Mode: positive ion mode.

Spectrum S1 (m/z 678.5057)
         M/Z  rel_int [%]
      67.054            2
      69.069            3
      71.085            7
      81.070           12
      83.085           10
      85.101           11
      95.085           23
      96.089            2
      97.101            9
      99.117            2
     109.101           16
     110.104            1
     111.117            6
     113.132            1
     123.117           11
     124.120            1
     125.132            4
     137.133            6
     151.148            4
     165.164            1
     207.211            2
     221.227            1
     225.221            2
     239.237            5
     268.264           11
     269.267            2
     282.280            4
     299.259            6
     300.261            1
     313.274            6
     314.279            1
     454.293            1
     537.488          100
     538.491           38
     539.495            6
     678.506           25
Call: [M+H]+ of PE 31:0, C36H72NO8P (rule-based lipid annotation). Sum composition; the individual chains are not resolved. RT 17.9 min.
Annotated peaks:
  678.506 C36H73NO8P+ precursor
  537.488 C34H65O4+
  313.274 C19H37O3+
  299.259 C18H35O3+
  268.264 C17H34NO+
  239.237 C16H31O+
  111.117 C8H15+
  109.101 C8H13+
  97.101 C7H13+
  95.085 C7H11+
  85.101 C6H13+
  83.085 C6H11+
  81.070 C6H9+
  71.085 C5H11+

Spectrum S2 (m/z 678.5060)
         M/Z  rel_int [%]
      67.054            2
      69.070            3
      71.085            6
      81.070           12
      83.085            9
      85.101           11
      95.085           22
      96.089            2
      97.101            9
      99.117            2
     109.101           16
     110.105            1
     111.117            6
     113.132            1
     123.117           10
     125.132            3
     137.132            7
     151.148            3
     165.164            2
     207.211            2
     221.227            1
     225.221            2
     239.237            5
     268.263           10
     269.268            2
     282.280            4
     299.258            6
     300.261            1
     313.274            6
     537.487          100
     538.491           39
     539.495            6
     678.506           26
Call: PE 31:0, C36H72NO8P, [M+H]+; phosphatidylethanolamine by its class-specific fragments. Sum composition; the individual chains are not resolved. RT 17.9 min.
Annotated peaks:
  678.506 C36H73NO8P+ precursor
  537.487 C34H65O4+
  313.274 C19H37O3+
  299.258 C18H35O3+
  268.263 C17H34NO+
  239.237 C16H31O+
  111.117 C8H15+
  109.101 C8H13+
  97.101 C7H13+
  95.085 C7H11+
  85.101 C6H13+
  83.085 C6H11+
  81.070 C6H9+
  71.085 C5H11+

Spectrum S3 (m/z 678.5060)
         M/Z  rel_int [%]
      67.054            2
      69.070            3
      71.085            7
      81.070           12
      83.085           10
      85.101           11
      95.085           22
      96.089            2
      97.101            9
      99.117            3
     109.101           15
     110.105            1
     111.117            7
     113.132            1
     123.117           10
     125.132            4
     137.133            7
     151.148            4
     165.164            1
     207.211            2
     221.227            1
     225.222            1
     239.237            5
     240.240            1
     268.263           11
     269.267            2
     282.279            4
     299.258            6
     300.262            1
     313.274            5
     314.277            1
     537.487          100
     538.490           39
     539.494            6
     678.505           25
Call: PE 31:0, C36H72NO8P, [M+H]+; phosphatidylethanolamine by its class-specific fragments. RT 18.0 min.
Annotated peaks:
  678.505 C36H73NO8P+ precursor
  537.487 C34H65O4+
  313.274 C19H37O3+
  299.258 C18H35O3+
  268.263 C17H34NO+
  239.237 C16H31O+
  111.117 C8H15+
  109.101 C8H13+
  97.101 C7H13+
  95.085 C7H11+
  85.101 C6H13+
  83.085 C6H11+
  81.070 C6H9+
  71.085 C5H11+

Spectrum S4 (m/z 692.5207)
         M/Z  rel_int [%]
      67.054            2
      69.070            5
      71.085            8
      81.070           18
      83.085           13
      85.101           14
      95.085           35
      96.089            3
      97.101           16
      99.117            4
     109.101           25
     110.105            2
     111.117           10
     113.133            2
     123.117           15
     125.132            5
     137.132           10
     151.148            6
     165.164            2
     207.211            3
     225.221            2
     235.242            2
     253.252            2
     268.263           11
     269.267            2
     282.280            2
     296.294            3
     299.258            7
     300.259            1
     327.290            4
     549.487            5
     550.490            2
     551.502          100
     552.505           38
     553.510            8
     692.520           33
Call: Fragments are those of a phosphatidylethanolamine. Mass fits PE 32:0, C37H74NO8P, as [M+H]+. RT 18.0 min.
Annotated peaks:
  692.520 C37H75NO8P+ precursor
  551.502 C35H67O4+
  549.487 C35H65O4+
  327.290 C20H39O3+
  299.258 C18H35O3+
  268.263 C17H34NO+
  151.148 C11H19+
  125.132 C9H17+
  111.117 C8H15+
  109.101 C8H13+
  97.101 C7H13+
  95.085 C7H11+
  85.101 C6H13+
  83.085 C6H11+
  81.070 C6H9+
  71.085 C5H11+
  69.070 C5H9+

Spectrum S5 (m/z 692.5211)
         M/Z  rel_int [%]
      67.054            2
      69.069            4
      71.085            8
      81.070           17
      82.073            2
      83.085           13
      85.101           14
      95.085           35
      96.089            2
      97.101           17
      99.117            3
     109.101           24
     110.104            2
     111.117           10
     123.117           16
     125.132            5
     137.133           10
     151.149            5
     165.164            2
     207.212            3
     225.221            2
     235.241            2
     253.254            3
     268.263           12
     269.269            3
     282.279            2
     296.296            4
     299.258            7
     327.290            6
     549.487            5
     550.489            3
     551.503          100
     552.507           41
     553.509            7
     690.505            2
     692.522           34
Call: phosphatidylethanolamine; PE 32:0; C37H74NO8P; [M+H]+. RT 18.1 min.
Annotated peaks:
  692.522 C37H75NO8P+ precursor
  551.503 C35H67O4+
  549.487 C35H65O4+
  327.290 C20H39O3+
  299.258 C18H35O3+
  296.296 C19H38NO+
  268.263 C17H34NO+
  151.149 C11H19+
  125.132 C9H17+
  111.117 C8H15+
  109.101 C8H13+
  97.101 C7H13+
  95.085 C7H11+
  85.101 C6H13+
  83.085 C6H11+
  81.070 C6H9+
  71.085 C5H11+
  69.069 C5H9+

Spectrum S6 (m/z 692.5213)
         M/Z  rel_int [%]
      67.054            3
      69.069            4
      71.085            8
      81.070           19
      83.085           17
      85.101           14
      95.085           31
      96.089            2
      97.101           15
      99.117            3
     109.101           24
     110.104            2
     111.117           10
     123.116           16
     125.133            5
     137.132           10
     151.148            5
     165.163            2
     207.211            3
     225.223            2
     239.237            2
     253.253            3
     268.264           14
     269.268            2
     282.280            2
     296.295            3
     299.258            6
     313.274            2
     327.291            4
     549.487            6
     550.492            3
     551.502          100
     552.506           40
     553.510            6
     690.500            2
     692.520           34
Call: Lipid: PE 32:0 (C37H74NO8P, [M+H]+). Sum composition; the individual chains are not resolved. RT 18.1 min.
Annotated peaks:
  692.520 C37H75NO8P+ precursor
  551.502 C35H67O4+
  549.487 C35H65O4+
  299.258 C18H35O3+
  268.264 C17H34NO+
  151.148 C11H19+
  125.133 C9H17+
  111.117 C8H15+
  109.101 C8H13+
  97.101 C7H13+
  95.085 C7H11+
  85.101 C6H13+
  83.085 C6H11+
  81.070 C6H9+
  71.085 C5H11+
  69.069 C5H9+

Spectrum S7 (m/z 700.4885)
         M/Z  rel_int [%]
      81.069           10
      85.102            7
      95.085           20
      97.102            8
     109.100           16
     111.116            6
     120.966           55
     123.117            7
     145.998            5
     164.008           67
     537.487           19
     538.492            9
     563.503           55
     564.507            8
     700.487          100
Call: Ion C36H72NNaO8P+, likely [M+Na]+ of C36H72NO8P; structure open. Class: Glycerophospholipids. Estimated probability 0.97. RT 18.1 min.
Annotated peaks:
  700.487 C36H72NNaO8P+ precursor
  563.503 C34H68NaO4+
  164.008 C2H8NNaO4P+
  145.998 C2H6NNaO3P+
  111.116 C8H15+
  109.100 C8H13+
  97.102 C7H13+
  95.085 C7H11+
  85.102 C6H13+
  81.069 C6H9+

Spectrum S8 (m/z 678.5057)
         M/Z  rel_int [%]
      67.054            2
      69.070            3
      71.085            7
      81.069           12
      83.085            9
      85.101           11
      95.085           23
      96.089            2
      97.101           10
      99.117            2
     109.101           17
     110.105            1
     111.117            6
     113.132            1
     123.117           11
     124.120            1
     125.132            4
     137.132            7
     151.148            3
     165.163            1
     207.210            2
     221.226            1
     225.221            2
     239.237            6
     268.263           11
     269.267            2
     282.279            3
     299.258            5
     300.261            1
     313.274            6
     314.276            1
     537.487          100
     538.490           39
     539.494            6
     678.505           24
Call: Lipid: PE 31:0 (C36H72NO8P, [M+H]+). Sum composition; the individual chains are not resolved. RT 18.2 min.
Annotated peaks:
  678.505 C36H73NO8P+ precursor
  537.487 C34H65O4+
  313.274 C19H37O3+
  299.258 C18H35O3+
  268.263 C17H34NO+
  239.237 C16H31O+
  111.117 C8H15+
  109.101 C8H13+
  97.101 C7H13+
  95.085 C7H11+
  85.101 C6H13+
  83.085 C6H11+
  81.069 C6H9+
  71.085 C5H11+

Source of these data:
Acquired on: impact
Run type: blank
Title: Burkholderia trimethoprim LB
